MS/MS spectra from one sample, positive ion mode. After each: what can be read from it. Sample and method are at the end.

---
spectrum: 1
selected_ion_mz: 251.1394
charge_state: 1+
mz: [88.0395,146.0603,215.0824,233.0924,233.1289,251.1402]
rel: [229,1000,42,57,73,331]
assignment: ["C3H6NO2+","C9H8NO+",null,null,"C13H17N2O2+ loss of H2O","C13H19N2O3+ (precursor)"]
Interpretation: Ion C13H19N2O3+, likely [M+H]+ of C13H18N2O3; structure open. tR 2.3 min.

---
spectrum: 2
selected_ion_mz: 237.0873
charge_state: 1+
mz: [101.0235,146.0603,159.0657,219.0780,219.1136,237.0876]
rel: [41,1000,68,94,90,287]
assignment: ["C4H5O3+","C9H8NO+ loss of C2H5NO3","C7H11O4+ loss of C4H2N2",null,null,"C11H13N2O4+ (precursor)"]
Interpretation: The ion is C11H13N2O4+. tR 1.1 min.
Ranked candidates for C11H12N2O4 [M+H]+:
34% 3-(3-hydroxy-2-oxo-2,3-dihydro-1H-indol-3-yl)-alanine, NC(CC1(O)C(=O)Nc2ccccc21)C(=O)O
6% O=C(O)C(Cc1c[nH]c2ccc(O)cc12)NO
4% Formylkynurenine, NC(CC(=O)c1ccccc1NC=O)C(=O)O
56% something else

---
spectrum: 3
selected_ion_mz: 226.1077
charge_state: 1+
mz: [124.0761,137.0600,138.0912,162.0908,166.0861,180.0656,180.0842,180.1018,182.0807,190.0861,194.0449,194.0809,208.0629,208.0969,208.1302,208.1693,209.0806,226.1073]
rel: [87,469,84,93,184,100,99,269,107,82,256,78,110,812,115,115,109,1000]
assignment: ["C7H10NO+","C8H9O2+ loss of C3H7NO2","C8H12NO+ loss of C3H4O3","C10H12NO+ loss of CH2O2 + H2O","C9H12NO2+ loss of C2H4O2","C9H10NO3+ loss of C2H6O",null,"C10H14NO2+ loss of CH2O2","C9H12NO3+ loss of C2H4O","C11H12NO2+ loss of 2 H2O",null,"C10H12NO3+ loss of CH4O",null,"C11H14NO3+ loss of H2O",null,null,"C11H13O4+ loss of NH3","C11H16NO4+ (precursor)"]
Interpretation: Ion C11H16NO4+, likely [M+H]+ of C11H15NO4; structure open. tR 3.2 min.

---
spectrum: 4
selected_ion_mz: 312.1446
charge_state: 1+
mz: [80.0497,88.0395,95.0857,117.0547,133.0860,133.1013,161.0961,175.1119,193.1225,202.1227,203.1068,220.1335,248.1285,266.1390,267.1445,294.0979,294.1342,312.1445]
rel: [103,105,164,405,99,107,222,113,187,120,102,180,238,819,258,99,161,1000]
assignment: ["C5H6N+","C3H6NO2+","C7H11+","C5H9O3+","C6H13O3+","C10H13+","C11H13O+","C12H15O+","C12H17O2+","C13H16NO+","C13H15O2+","C13H18NO2+ loss of C2H4O4","C14H18NO3+ loss of CH2O2 + H2O","C14H20NO4+ loss of CH2O2",null,null,"C15H20NO5+ loss of H2O","C15H22NO6+ (precursor)"]
Interpretation: Ion C15H22NO6+, likely [M+H]+ of C15H21NO6; structure open. tR 3.3 min.
Ranked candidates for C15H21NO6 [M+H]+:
11% Domoic acid, CC(=CC=CC(C)C(=O)O)C1CNC(C(=O)O)C1CC(=O)O
89% something else

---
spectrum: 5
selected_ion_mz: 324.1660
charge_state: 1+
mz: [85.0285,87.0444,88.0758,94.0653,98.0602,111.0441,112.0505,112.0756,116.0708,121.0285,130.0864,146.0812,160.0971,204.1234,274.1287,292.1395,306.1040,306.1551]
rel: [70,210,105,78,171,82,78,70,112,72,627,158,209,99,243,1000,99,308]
assignment: ["C4H5O2+","C4H7O2+","C4H10NO+","C6H8N+","C5H8NO+","C6H7O2+",null,"C6H10NO+","C5H10NO2+","C7H5O2+","C6H12NO2+","C6H12NO3+","C7H14NO3+","C9H18NO4+","C12H20NO6+ loss of CH6O2","C12H22NO7+ loss of CH4O",null,"C13H24NO7+ loss of H2O"]
Interpretation: The ion is C13H26NO8+. Likely class: Organooxygen compounds. tR 0.9 min.

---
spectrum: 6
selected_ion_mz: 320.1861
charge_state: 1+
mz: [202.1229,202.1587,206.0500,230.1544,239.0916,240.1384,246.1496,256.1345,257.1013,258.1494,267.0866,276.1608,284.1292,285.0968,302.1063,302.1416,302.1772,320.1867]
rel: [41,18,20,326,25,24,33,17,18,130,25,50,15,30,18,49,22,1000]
assignment: ["C13H16NO+","C14H20N+",null,"C15H20NO+ loss of C3H6O3",null,"C16H18NO+ loss of C2H8O3","C15H20NO2+ loss of C3H6O2","C16H18NO2+ loss of C2H8O2",null,"C16H20NO2+ loss of C2H6O2",null,"C16H22NO3+ loss of C2H4O",null,null,null,null,null,"C18H26NO4+ (precursor)"]
Interpretation: The ion is C18H26NO4+. tR 2.7 min.

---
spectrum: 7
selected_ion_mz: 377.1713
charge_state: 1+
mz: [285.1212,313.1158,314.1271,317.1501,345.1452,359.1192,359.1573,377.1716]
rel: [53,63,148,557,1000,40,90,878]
assignment: [null,null,"C17H18N2O4+•","C17H21N2O4+ loss of C2H4O2","C18H21N2O5+ loss of CH4O",null,null,"C19H25N2O6+ (precursor)"]
Interpretation: Ion C19H25N2O6+, likely [M+H]+ of C19H24N2O6; structure open. tR 4.1 min.

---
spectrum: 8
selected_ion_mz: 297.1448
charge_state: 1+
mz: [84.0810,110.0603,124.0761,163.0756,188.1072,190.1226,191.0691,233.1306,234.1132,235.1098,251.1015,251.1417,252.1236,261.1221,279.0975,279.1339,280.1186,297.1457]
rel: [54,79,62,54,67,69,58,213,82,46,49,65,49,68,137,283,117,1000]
assignment: ["C5H10N+","C6H8NO+","C7H10NO+","C10H11O2+","C12H14NO+","C12H16NO+",null,null,"C13H16NO3+ loss of CH5NO2",null,null,null,"C13H18NO4+ loss of CH3NO",null,null,"C14H19N2O4+ loss of H2O","C14H18NO5+ loss of NH3","C14H21N2O5+ (precursor)"]
Interpretation: The ion is C14H21N2O5+. tR 2.7 min.

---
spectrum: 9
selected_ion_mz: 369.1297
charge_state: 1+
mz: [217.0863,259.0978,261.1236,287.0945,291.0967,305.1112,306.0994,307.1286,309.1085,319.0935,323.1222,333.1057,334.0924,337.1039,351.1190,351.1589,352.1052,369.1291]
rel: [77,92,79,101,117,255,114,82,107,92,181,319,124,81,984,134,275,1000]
assignment: ["C13H13O3+","C15H15O4+","C14H17N2O3+",null,null,"C12H19NO8+•",null,"C15H19N2O5+ loss of CH2O3","C14H17N2O6+ loss of C2H4O2","C15H15N2O6+ loss of CH6O2",null,null,"C16H16NO7+ loss of H2O + NH3","C15H17N2O7+ loss of CH4O","C16H19N2O7+ loss of H2O",null,null,"C16H21N2O8+ (precursor)"]
Interpretation: The ion is C16H21N2O8+. tR 1.9 min.

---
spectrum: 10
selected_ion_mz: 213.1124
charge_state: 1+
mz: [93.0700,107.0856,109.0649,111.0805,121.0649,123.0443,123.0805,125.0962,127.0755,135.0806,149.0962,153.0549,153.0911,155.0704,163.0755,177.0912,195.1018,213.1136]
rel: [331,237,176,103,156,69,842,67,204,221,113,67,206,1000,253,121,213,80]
assignment: ["C7H9+","C8H11+","C7H9O+","C7H11O+","C8H9O+ loss of C3H8O3","C7H7O2+ loss of C4H10O2","C8H11O+ loss of C3H6O3","C8H13O+ loss of C3H4O3","C7H11O2+ loss of C4H6O2","C9H11O+ loss of C2H6O3","C10H13O+ loss of CH2O2 + H2O","C8H9O3+ loss of C3H8O","C9H13O2+ loss of C2H4O2","C8H11O3+ loss of C3H6O","C10H11O2+ loss of CH6O2","C11H13O2+ loss of 2 H2O","C11H15O3+ loss of H2O","C11H17O4+ (precursor)"]
Interpretation: The ion is C11H17O4+. tR 4.0 min.

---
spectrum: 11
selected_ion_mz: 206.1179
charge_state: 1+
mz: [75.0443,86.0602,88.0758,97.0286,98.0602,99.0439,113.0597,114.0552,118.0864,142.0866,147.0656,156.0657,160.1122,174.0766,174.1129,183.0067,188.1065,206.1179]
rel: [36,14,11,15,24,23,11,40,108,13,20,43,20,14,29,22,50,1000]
assignment: ["C3H7O2+","C4H8NO+","C4H10NO+","C5H5O2+","C5H8NO+","C5H7O2+","C6H9O2+ loss of C6H7N","C5H8NO2+ loss of C7H8","C5H12NO2+ loss of C7H4","C7H12NO2+ loss of C5H4",null,null,"C11H14N+ loss of CH2O2",null,null,null,"C12H14NO+ loss of H2O","C12H16NO2+ (precursor)"]
Interpretation: The ion is C12H16NO2+. tR 1.0 min.

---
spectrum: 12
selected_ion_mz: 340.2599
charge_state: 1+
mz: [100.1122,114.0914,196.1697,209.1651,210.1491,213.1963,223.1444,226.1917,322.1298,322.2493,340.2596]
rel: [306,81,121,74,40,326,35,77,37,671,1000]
assignment: ["C6H14N+","C6H12NO+","C12H22NO+","C12H21N2O+","C12H20NO2+","C12H25N2O+","C12H19N2O2+","C12H24N3O+",null,"C18H32N3O2+ loss of H2O","C18H34N3O3+ (precursor)"]
Interpretation: Ion C18H34N3O3+, likely [M+H]+ of C18H33N3O3; structure open. Likely class: Lactams. tR 4.0 min.
Ranked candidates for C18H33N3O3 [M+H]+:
17% O=C1CCCCCNC(=O)CCCCC(=O)NCCCCCCN1 (in silico)
12% O=C1CCCCCNC(=O)CCCCCNC(=O)CCCCCN1
71% something else

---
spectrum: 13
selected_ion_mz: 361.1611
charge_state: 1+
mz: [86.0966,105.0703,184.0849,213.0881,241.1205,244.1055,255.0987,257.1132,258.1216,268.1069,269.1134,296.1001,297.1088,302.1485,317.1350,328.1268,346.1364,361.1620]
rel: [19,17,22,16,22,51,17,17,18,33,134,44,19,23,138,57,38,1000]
assignment: ["C5H12N+","C8H9+","C8H12N2O3+•","C9H13N2O4+",null,"C10H16N2O5+•","C11H15N2O5+","C11H17N2O5+","C11H18N2O5+•",null,"C12H17N2O5+ loss of C3H8O3","C13H16N2O6+•","C13H17N2O6+ loss of C2H8O2","C13H22N2O6+•","C13H21N2O7+ loss of C2H4O","C14H20N2O7+•",null,"C15H25N2O8+ (precursor)"]
Interpretation: Ion C15H25N2O8+, likely [M+H]+ of C15H24N2O8; structure open. Likely class: Carboxylic acids and derivatives. tR 1.0 min.
Ranked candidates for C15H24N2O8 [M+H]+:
6% COC1=C(NC(C(=O)O)C(C)O)CC(O)(CO)CC1=NC=C(O)CO (in silico)
4% COC1=C(NCC(C)=O)CC(O)(CO)C(O)C1=NC(C(=O)O)C(C)O
90% something else

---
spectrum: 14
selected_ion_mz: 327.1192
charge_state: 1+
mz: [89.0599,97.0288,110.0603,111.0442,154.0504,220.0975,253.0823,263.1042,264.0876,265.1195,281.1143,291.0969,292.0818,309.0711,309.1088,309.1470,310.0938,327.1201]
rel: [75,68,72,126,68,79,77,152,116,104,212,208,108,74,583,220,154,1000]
assignment: ["C4H9O2+","C5H5O2+","C6H8NO+","C6H7O2+","C7H8NO3+","C12H14NO3+","C11H13N2O5+ loss of C3H6O2",null,"C13H14NO5+ loss of CH5NO2","C13H17N2O4+ loss of CH2O3","C13H17N2O5+ loss of CH2O2",null,"C14H14NO6+ loss of H2O + NH3",null,"C14H17N2O6+ loss of H2O",null,null,"C14H19N2O7+ (precursor)"]
Interpretation: The ion is C14H19N2O7+. tR 1.0 min.

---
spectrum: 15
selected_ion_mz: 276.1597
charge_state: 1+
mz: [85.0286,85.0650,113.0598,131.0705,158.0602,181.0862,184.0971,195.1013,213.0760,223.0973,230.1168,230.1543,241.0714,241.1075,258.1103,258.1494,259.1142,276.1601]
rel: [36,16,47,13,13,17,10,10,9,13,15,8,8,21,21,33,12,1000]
assignment: ["C4H5O2+","C5H9O+","C6H9O2+","C6H11O3+","C10H8NO+","C10H13O3+ loss of C6H9N","C9H14NO3+ loss of C7H8","C11H15O3+ loss of C5H7N",null,null,null,"C15H20NO+ loss of CH2O2",null,null,null,"C16H20NO2+ loss of H2O",null,"C16H22NO3+ (precursor)"]
Interpretation: The ion is C16H22NO3+. tR 2.6 min.

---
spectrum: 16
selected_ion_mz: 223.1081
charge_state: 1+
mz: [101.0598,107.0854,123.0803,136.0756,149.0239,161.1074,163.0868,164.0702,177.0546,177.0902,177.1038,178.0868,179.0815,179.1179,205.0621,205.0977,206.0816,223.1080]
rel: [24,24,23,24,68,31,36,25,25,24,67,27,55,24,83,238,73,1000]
assignment: ["C5H9O2+","C8H11+","C8H11O+","C8H10NO+ loss of C3H5NO2","C8H5O3+ loss of C3H10N2","C10H13N2+ loss of CH2O3","C9H11N2O+ loss of C2H4O2","C9H10NO2+ loss of C2H5NO","C10H9O3+ loss of CH6N2",null,null,"C10H12NO2+ loss of CH3NO","C9H11N2O2+ loss of C2H4O","C10H15N2O+ loss of CO2",null,"C11H13N2O2+ loss of H2O","C11H12NO3+ loss of NH3","C11H15N2O3+ (precursor)"]
Interpretation: The ion is C11H15N2O3+. tR 1.2 min.

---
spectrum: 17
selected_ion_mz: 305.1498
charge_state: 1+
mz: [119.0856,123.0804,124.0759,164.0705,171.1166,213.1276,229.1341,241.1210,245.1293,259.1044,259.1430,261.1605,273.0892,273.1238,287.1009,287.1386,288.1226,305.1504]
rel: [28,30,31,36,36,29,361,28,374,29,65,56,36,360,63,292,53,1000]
assignment: ["C9H11+","C8H11O+","C7H10NO+","C9H10NO2+","C13H15+","C15H17O+ loss of CH4N2O3","C14H17N2O+ loss of C2H4O3",null,"C14H17N2O2+ loss of C2H4O2",null,null,"C15H21N2O2+ loss of CO2",null,"C15H17N2O3+ loss of CH4O",null,"C16H19N2O3+ loss of H2O","C16H18NO4+ loss of NH3","C16H21N2O4+ (precursor)"]
Interpretation: The ion is C16H21N2O4+. tR 3.9 min.

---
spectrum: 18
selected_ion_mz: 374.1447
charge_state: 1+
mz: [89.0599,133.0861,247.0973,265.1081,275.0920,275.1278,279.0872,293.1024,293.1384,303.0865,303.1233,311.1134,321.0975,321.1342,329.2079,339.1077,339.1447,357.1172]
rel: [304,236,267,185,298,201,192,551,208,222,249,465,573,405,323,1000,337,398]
assignment: ["C4H9O2+","C6H13O3+","C14H15O4+","C14H17O5+","C15H15O5+ loss of CH9NO4",null,"C14H15O6+ loss of C2H9NO3","C15H17O6+ loss of CH7NO3",null,"C16H15O6+ loss of H9NO3",null,"C15H19O7+ loss of CH5NO2","C16H17O7+ loss of 2 H2O + NH3",null,null,"C16H19O8+ loss of H2O + NH3",null,null]
Interpretation: Ion C16H24NO9+, likely [M+NH4]+ of C16H20O9; structure open. tR 3.3 min.

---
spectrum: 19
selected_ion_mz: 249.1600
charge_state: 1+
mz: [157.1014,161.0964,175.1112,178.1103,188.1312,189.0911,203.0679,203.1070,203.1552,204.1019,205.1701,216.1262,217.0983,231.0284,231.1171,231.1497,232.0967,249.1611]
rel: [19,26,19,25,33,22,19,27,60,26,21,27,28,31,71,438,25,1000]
assignment: ["C12H13+ loss of C2H8N2O2","C11H13O+ loss of C3H8N2O","C12H15O+ loss of C2H6N2O",null,null,"C12H13O2+ loss of C2H8N2",null,"C13H15O2+ loss of CH6N2","C13H19N2+ loss of CH2O2","C12H14NO2+ loss of C2H7N","C13H21N2+ loss of CO2",null,null,null,null,"C14H19N2O+ loss of H2O",null,"C14H21N2O2+ (precursor)"]
Interpretation: The ion is C14H21N2O2+. tR 3.8 min.

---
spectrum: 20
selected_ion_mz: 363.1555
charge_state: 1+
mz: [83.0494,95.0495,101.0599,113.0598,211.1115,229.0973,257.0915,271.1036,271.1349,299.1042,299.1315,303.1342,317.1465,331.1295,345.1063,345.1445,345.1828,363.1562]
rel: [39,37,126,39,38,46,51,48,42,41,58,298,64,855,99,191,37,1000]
assignment: ["C5H7O+","C6H7O+","C5H9O2+","C6H9O2+","C15H15O+","C13H13N2O2+","C14H13N2O3+",null,null,null,null,"C16H19N2O4+ loss of C2H4O2",null,"C17H19N2O5+ loss of CH4O",null,"C18H21N2O5+ loss of H2O",null,"C18H23N2O6+ (precursor)"]
Interpretation: Ion C18H23N2O6+, likely [M+H]+ of C18H22N2O6; structure open. tR 3.5 min.

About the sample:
Source given for the study: environmental samples
Mass spectrometer: Q Exactive
Material: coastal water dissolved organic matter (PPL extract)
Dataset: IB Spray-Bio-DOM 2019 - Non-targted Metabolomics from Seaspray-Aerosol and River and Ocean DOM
